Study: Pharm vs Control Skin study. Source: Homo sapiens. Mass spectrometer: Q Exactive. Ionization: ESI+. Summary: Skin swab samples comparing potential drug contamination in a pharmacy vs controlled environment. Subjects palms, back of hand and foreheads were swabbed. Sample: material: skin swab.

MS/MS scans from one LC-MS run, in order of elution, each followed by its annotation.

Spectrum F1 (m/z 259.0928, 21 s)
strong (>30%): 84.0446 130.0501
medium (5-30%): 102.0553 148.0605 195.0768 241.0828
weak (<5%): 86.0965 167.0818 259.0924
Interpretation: Ion formula C10H15N2O6+; adduct and structure open.
Peak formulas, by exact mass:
  259.0924 precursor
  241.0828 C10H13N2O5+
  195.0768 C9H11N2O3+
  148.0605 C5H10NO4+
  130.0501 C5H8NO3+
  102.0553 C4H8NO2+
  86.0965 C5H12N+
  84.0446 C4H6NO+

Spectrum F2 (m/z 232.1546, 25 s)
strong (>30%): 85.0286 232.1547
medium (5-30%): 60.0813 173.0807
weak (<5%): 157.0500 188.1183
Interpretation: Lipid: CAR 4:0 (C11H21NO4, [M+H]+).
Peak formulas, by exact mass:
  232.1547 precursor
  173.0807 C8H13O4+
  85.0286 C4H5O2+
  60.0813 C3H10N+

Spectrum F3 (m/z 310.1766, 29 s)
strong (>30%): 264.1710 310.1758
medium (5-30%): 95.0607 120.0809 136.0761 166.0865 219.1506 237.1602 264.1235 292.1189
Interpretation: Ion C15H24N3O4+, likely [M+H]+ of C15H23N3O4; structure open.
Peak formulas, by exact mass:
  310.1758 precursor
  264.1710 C14H22N3O2+
  264.1235 C14H18NO4+
  237.1602 C13H21N2O2+
  166.0865 C9H12NO2+
  136.0761 C8H10NO+
  120.0809 C8H10N+
  95.0607 C5H7N2+

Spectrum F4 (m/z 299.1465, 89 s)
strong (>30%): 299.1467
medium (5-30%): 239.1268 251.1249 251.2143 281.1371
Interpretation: Ion C13H24NaO6+, likely [M+Na]+ of C13H24O6; structure open.
Peak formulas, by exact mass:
  299.1467 precursor
  281.1371 C13H22NaO5+
  251.1249 C12H20NaO4+

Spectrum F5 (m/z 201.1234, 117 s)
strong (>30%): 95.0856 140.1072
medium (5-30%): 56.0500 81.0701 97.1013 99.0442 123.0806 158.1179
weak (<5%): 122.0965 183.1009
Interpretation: Ion formula C9H17N2O3+; adduct and structure open.
Peak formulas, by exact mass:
  158.1179 C8H16NO2+
  140.1072 C8H14NO+
  123.0806 C8H11O+
  122.0965 C8H12N+
  99.0442 C5H7O2+
  97.1013 C7H13+
  95.0856 C7H11+
  81.0701 C6H9+
  56.0500 C3H6N+

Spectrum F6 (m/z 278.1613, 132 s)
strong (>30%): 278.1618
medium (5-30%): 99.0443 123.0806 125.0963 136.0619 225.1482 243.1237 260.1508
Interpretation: Formula C13H19N5O2 ([M+H]+), rings plus double bonds: 7. No structure assigned.
Peak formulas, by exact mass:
  278.1618 precursor
  260.1508 C13H18N5O+
  243.1237 C13H15N4O+
  225.1482 C11H19N3O2+•
  136.0619 C5H6N5+
  125.0963 C8H13O+
  123.0806 C8H11O+
  99.0443 C5H7O2+

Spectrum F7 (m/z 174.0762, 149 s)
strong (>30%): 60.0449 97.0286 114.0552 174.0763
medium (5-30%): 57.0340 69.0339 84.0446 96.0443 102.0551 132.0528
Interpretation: Ion formula C7H12NO4+; adduct and structure open. Likely class: Organooxygen compounds.
Peak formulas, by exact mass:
  174.0763 precursor
  114.0552 C5H8NO2+
  102.0551 C4H8NO2+
  97.0286 C5H5O2+
  96.0443 C5H6NO+
  84.0446 C4H6NO+
  69.0339 C4H5O+
  60.0449 C2H6NO+
  57.0340 C3H5O+

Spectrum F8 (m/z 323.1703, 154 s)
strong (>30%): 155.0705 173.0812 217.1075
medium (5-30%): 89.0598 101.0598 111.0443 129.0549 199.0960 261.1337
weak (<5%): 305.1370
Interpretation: Ion formula C14H27O8+; adduct and structure open.
Peak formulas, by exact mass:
  261.1337 C12H21O6+
  217.1075 C10H17O5+
  173.0812 C8H13O4+
  155.0705 C8H11O3+
  129.0549 C6H9O3+
  111.0443 C6H7O2+
  101.0598 C5H9O2+
  89.0598 C4H9O2+

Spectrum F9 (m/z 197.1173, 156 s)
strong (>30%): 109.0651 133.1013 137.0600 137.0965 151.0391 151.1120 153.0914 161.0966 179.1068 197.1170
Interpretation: Level 3: related to the [M+H-H2O]+ ion of 5-(6-Methyl-6-hydroxyheptyl)furan-2(5H)-one, CC(C)(O)CCCCCC1C=CC(=O)O1, with +O -CH2 (+1.9793 Da). Ion formula C11H17O3+. The link is tentative.
Peak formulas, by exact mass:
  197.1170 precursor
  179.1068 C11H15O2+
  161.0966 C11H13O+
  153.0914 C9H13O2+
  151.1120 C10H15O+
  137.0965 C9H13O+
  137.0600 C8H9O2+
  133.1013 C10H13+
  109.0651 C7H9O+

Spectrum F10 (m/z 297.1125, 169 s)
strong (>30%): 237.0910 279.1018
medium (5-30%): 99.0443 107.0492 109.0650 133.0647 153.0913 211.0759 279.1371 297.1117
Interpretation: Ion formula C18H17O4+; adduct and structure open. May be an in-source fragment.
Peak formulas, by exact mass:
  297.1117 precursor
  279.1018 C18H15O3+
  237.0910 C16H13O2+
  211.0759 C14H11O2+
  133.0647 C9H9O+
  109.0650 C7H9O+
  107.0492 C7H7O+
  99.0443 C5H7O2+

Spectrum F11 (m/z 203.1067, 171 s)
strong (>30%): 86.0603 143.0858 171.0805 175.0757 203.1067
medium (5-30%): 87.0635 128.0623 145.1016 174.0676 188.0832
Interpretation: Ion formula C13H15O2+; adduct and structure open.
Peak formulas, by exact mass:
  203.1067 precursor
  188.0832 C12H12O2+•
  175.0757 C11H11O2+
  174.0676 C11H10O2+•
  171.0805 C12H11O+
  145.1016 C11H13+
  143.0858 C11H11+
  128.0623 C10H8+•

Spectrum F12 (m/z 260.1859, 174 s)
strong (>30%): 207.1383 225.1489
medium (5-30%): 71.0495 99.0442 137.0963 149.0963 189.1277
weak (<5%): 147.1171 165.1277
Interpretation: Ion formula C13H26NO4+; adduct and structure open.
Peak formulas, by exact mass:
  225.1489 C13H21O3+
  207.1383 C13H19O2+
  189.1277 C13H17O+
  165.1277 C11H17O+
  149.0963 C10H13O+
  137.0963 C9H13O+
  99.0442 C5H7O2+
  71.0495 C4H7O+

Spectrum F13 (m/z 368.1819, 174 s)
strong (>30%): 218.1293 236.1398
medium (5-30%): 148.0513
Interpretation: Ion C17H26N3O6+, likely [M+H]+ of C17H25N3O6; structure open.
Peak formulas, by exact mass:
  236.1398 C12H18N3O2+
  218.1293 C12H16N3O+
  148.0513 C7H6N3O+
Structure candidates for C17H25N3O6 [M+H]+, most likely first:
  15% CCCCCC(O)c1cnc2ccn(C3OC(CO)C(O)C3O)c(=O)n12 (in silico)
  85% none of these

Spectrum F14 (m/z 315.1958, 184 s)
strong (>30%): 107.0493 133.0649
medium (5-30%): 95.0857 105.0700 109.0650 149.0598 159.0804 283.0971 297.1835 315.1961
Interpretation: Ion formula C20H27O3+; adduct and structure open.
Peak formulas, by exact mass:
  315.1961 precursor
  159.0804 C11H11O+
  149.0598 C9H9O2+
  133.0649 C9H9O+
  109.0650 C7H9O+
  107.0493 C7H7O+
  105.0700 C8H9+
  95.0857 C7H11+

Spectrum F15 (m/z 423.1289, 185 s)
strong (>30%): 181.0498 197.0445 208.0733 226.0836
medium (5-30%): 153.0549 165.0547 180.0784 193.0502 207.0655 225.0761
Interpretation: Ion C20H23O10+, likely [M+H]+ of C20H22O10; structure open.
Peak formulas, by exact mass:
  226.0836 C11H14O5+•
  225.0761 C11H13O5+
  208.0733 C11H12O4+•
  207.0655 C11H11O4+
  197.0445 C9H9O5+
  193.0502 C10H9O4+
  181.0498 C9H9O4+
  180.0784 C10H12O3+•
  165.0547 C9H9O3+
  153.0549 C8H9O3+
Structure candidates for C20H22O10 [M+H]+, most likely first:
  47% COc1cc(C(=O)C(CO)Oc2c(OC)cc(C(=O)O)cc2OC)cc(OC)c1O
  53% none of these

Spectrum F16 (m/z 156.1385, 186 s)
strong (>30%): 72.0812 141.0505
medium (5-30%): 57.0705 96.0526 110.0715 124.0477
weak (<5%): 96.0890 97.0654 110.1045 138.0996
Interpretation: Ion formula C9H18NO+; adduct and structure open.
Peak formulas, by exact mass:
  72.0812 C4H10N+
  57.0705 C4H9+
Structure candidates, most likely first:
  30% Imagabalin, CCCC(C)CC(N)CC(=O)O as [M+H-H2O]+
  9% 3-methyl-N-(2-methylprop-2-enyl)butanamide, C=C(C)CNC(=O)CC(C)C as [M+H]+
  61% none of these

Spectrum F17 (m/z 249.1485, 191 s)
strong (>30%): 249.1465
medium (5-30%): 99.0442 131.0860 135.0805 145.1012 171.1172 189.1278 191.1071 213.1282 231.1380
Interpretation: No annotation.

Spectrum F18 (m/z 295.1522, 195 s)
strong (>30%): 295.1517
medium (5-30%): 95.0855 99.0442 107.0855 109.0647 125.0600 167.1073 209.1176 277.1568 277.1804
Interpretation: Ion formula C14H24NaO5+; adduct and structure open. Another ion of the same compound would help confirm this.
Peak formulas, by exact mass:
  295.1517 precursor
  209.1176 C12H17O3+
  167.1073 C10H15O2+
  125.0600 C7H9O2+
  109.0647 C7H9O+
  107.0855 C8H11+
  99.0442 C5H7O2+
  95.0855 C7H11+

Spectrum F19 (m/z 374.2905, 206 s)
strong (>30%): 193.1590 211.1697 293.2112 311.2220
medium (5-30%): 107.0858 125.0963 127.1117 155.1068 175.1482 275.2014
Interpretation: The ion is best explained as C20H40NO5+.
Peak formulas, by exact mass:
  311.2220 C18H31O4+
  293.2112 C18H29O3+
  275.2014 C18H27O2+
  211.1697 C13H23O2+
  193.1590 C13H21O+
  175.1482 C13H19+
  155.1068 C9H15O2+
  127.1117 C8H15O+
  125.0963 C8H13O+
  107.0858 C8H11+

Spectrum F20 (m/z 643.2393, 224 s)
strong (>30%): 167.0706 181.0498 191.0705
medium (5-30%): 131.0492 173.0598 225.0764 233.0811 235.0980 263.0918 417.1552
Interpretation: Ion C33H39O13+, likely [M+H]+ of C33H38O13; structure open.
Peak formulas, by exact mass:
  417.1552 C22H25O8+
  263.0918 C14H15O5+
  233.0811 C13H13O4+
  225.0764 C11H13O5+
  191.0705 C11H11O3+
  181.0498 C9H9O4+
  173.0598 C11H9O2+
  167.0706 C9H11O3+
  131.0492 C9H7O+

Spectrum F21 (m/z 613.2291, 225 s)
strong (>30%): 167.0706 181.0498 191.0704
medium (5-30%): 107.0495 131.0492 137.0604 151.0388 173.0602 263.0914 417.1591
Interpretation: Ion C32H37O12+, likely [M+H]+ of C32H36O12; structure open.
Peak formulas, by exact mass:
  263.0914 C14H15O5+
  191.0704 C11H11O3+
  181.0498 C9H9O4+
  173.0602 C11H9O2+
  167.0706 C9H11O3+
  151.0388 C8H7O3+
  137.0604 C8H9O2+
  131.0492 C9H7O+
  107.0495 C7H7O+

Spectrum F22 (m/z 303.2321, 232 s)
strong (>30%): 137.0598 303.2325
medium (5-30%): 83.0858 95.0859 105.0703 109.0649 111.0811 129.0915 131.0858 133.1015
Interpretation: Ion formula C20H31O2+; adduct and structure open.
Peak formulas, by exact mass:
  303.2325 precursor
  137.0598 C8H9O2+
  133.1015 C10H13+
  131.0858 C10H11+
  129.0915 C7H13O2+
  111.0811 C7H11O+
  109.0649 C7H9O+
  105.0703 C8H9+
  95.0859 C7H11+
  83.0858 C6H11+

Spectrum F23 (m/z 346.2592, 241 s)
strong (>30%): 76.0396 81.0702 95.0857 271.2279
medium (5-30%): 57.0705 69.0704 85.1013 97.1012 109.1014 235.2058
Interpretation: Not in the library, but it fragments like 3-hydroxyhexadecanoyl glycine (CCCCCCCCCCCCCC(O)CC(=O)NCC(=O)O) offset by +15.9949 = +O. Ion C18H36NO5+, neutral C18H35NO5. The link is tentative.
Peak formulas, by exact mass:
  235.2058 C16H27O+
  109.1014 C8H13+
  97.1012 C7H13+
  95.0857 C7H11+
  85.1013 C6H13+
  81.0702 C6H9+
  76.0396 C2H6NO2+
  69.0704 C5H9+
  57.0705 C4H9+

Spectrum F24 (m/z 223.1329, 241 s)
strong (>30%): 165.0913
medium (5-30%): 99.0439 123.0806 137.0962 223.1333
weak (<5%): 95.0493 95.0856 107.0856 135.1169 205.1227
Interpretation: Ion formula C13H19O3+; adduct and structure open.
Peak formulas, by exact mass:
  223.1333 precursor
  165.0913 C10H13O2+
  137.0962 C9H13O+
  123.0806 C8H11O+
  99.0439 C5H7O2+
  95.0856 C7H11+
  95.0493 C6H7O+

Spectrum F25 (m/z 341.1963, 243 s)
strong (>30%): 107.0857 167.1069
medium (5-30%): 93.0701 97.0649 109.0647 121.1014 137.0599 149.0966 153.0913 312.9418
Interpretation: Ion formula C18H29O6+; adduct and structure open.
Peak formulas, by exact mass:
  167.1069 C10H15O2+
  153.0913 C9H13O2+
  149.0966 C10H13O+
  137.0599 C8H9O2+
  121.1014 C9H13+
  109.0647 C7H9O+
  107.0857 C8H11+
  97.0649 C6H9O+
  93.0701 C7H9+

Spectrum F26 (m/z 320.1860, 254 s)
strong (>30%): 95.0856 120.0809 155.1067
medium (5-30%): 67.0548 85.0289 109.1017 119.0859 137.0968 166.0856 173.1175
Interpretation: Ion C18H26NO4+, likely [M+H]+ of C18H25NO4; structure open.
Peak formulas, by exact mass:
  173.1175 C9H17O3+
  166.0856 C9H12NO2+
  155.1067 C9H15O2+
  137.0968 C9H13O+
  120.0809 C8H10N+
  119.0859 C9H11+
  109.1017 C8H13+
  95.0856 C7H11+
  85.0289 C4H5O2+
  67.0548 C5H7+

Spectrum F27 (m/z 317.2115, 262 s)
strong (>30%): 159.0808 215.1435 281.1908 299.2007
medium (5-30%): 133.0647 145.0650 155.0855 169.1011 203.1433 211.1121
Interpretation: Ion formula C20H29O3+; adduct and structure open.
Peak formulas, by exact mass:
  299.2007 C20H27O2+
  281.1908 C20H25O+
  215.1435 C15H19O+
  203.1433 C14H19O+
  169.1011 C13H13+
  159.0808 C11H11O+
  155.0855 C12H11+
  145.0650 C10H9O+
  133.0647 C9H9O+
Structure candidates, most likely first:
  30% 15-deoxy-PGJ2, CCCCCC=CC=C1C(=O)C=CC1CC=CCCCC(=O)O as [M+H]+
  11% delta-12-PGJ2 (LMFA03010020), CCCCCC(O)CC=C1C(=O)C=CC1CC=CCCCC(=O)O as [M+H-H2O]+
  9% 15-deoxy-Delta(12,14)-prostaglandin A2, CCCCCC=CC=C1C=CC(=O)C1CC=CCCCC(=O)O as [M+H]+
  50% none of these

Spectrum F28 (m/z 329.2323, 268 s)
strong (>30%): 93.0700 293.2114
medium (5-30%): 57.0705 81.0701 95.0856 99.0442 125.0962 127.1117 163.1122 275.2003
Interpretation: Ion formula C18H33O5+; adduct and structure open.
Peak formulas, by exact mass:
  293.2114 C18H29O3+
  275.2003 C18H27O2+
  163.1122 C11H15O+
  127.1117 C8H15O+
  125.0962 C8H13O+
  99.0442 C5H7O2+
  95.0856 C7H11+
  93.0700 C7H9+
  81.0701 C6H9+
  57.0705 C4H9+

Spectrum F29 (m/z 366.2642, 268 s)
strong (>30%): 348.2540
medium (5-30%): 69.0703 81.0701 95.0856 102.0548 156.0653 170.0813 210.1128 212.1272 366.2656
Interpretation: Ion C21H36NO4+, likely [M+H]+ of C21H35NO4; structure open.
Peak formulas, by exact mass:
  366.2656 precursor
  348.2540 C21H34NO3+
  210.1128 C11H16NO3+
  170.0813 C8H12NO3+
  156.0653 C7H10NO3+
  102.0548 C4H8NO2+
  95.0856 C7H11+
  81.0701 C6H9+
  69.0703 C5H9+

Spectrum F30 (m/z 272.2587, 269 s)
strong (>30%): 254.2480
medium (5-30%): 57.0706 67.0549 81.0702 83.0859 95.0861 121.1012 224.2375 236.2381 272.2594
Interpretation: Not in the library, but it fragments like 1-(hydroxyamino)pentadecan-2-ol (CCCCCCCCCCCCCC(O)CNO) offset by +12.0000 = +C. That gives C16H33NO2 ([M+H]+). The link is tentative.
Peak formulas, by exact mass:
  272.2594 precursor
  254.2480 C16H32NO+
  236.2381 C16H30N+
  224.2375 C15H30N+
  121.1012 C9H13+
  95.0861 C7H11+
  83.0859 C6H11+
  81.0702 C6H9+
  67.0549 C5H7+
  57.0706 C4H9+

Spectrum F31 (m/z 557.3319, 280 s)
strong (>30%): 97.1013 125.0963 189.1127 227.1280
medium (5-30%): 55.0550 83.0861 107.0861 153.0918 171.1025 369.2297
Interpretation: Ion formula C29H49O10+; adduct and structure open.
Peak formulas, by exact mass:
  227.1280 C12H19O4+
  189.1127 C9H17O4+
  171.1025 C9H15O3+
  153.0918 C9H13O2+
  125.0963 C8H13O+
  107.0861 C8H11+
  97.1013 C7H13+
  83.0861 C6H11+
  55.0550 C4H7+

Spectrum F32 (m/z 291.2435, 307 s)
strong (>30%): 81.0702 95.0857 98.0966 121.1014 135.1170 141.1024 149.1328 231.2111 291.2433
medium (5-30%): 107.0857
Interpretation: Best ion formula, uncertain: C18H31N2O+.
Peak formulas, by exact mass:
  291.2433 precursor
  231.2111 C17H27+
  149.1328 C11H17+
  141.1024 C7H13N2O+
  135.1170 C10H15+
  121.1014 C9H13+
  107.0857 C8H11+
  98.0966 C6H12N+
  95.0857 C7H11+
  81.0702 C6H9+

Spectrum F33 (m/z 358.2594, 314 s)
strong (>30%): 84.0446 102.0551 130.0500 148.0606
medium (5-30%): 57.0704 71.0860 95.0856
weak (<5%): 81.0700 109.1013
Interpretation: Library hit: CCCCCCCCCCCCCC(=O)NC(CCC(=O)O)C(=O)O; C19H35NO5; [M+H]+. Chain isomers are possible.
Peak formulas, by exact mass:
  148.0606 C5H10NO4+
  130.0500 C5H8NO3+
  109.1013 C8H13+
  102.0551 C4H8NO2+
  95.0856 C7H11+
  84.0446 C4H6NO+
  81.0700 C6H9+

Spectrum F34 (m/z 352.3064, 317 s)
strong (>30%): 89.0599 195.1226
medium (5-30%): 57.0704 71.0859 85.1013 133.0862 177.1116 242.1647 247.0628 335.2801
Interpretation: Ion C18H42NO5+, likely [M+NH4]+ of C18H38O5; structure open.
Peak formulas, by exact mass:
  335.2801 C18H39O5+
  195.1226 C8H19O5+
  85.1013 C6H13+
  71.0859 C5H11+
  57.0704 C4H9+
Structure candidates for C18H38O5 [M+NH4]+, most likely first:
  37% 2-[2-[2-(2-decoxyethoxy)ethoxy]ethoxy]ethanol, CCCCCCCCCCOCCOCCOCCOCCO
  5% 2-[2-[2-[2-(8-methylnonoxy)ethoxy]ethoxy]ethoxy]ethanol, CC(C)CCCCCCCOCCOCCOCCOCCO
  58% none of these

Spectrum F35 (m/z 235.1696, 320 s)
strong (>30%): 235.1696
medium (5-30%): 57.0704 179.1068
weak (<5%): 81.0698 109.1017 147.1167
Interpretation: Ion formula C15H23O2+; adduct and structure open.
Peak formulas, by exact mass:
  235.1696 precursor
  179.1068 C11H15O2+
  147.1167 C11H15+
  109.1017 C8H13+
  81.0698 C6H9+
  57.0704 C4H9+

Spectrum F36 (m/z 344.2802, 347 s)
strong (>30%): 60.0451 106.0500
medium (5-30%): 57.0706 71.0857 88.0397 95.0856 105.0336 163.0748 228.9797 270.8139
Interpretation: Ion formula C19H38NO4+; adduct and structure open.
Peak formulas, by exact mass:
  163.0748 C10H11O2+
  106.0500 C3H8NO3+
  105.0336 C7H5O+
  95.0856 C7H11+
  88.0397 C3H6NO2+
  71.0857 C5H11+
  60.0451 C2H6NO+
  57.0706 C4H9+

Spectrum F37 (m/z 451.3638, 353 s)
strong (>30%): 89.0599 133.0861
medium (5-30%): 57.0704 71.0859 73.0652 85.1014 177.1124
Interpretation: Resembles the [M+H]+ spectrum of Laureth-5 (CCCCCCCCCCCCOCCOCCOCCOCCOCCO, m/z 407.3367); the precursor differs by +C2H4O. Formula C24H50O7, [M+H]+.
Peak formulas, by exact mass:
  85.1014 C6H13+
  73.0652 C4H9O+
  71.0859 C5H11+
  57.0704 C4H9+

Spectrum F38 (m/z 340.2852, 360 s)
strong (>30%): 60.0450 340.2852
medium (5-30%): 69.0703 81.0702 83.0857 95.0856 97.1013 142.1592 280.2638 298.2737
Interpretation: Ion formula C20H38NO3+; adduct and structure open.
Peak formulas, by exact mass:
  340.2852 precursor
  298.2737 C18H36NO2+
  280.2638 C18H34NO+
  142.1592 C9H20N+
  97.1013 C7H13+
  95.0856 C7H11+
  83.0857 C6H11+
  81.0702 C6H9+
  69.0703 C5H9+
  60.0450 C2H6NO+

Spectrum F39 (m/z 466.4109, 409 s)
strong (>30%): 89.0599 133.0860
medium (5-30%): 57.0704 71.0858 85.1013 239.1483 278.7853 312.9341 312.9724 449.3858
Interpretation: Ion C25H56NO6+, likely [M+NH4]+ of C25H52O6; structure open.
Peak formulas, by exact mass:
  239.1483 C10H23O6+
  85.1013 C6H13+
  71.0858 C5H11+
  57.0704 C4H9+
Structure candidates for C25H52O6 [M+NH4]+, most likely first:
  54% CCCCCCCCCCCCCCCOCCOCCOCCOCCOCCO
  46% none of these
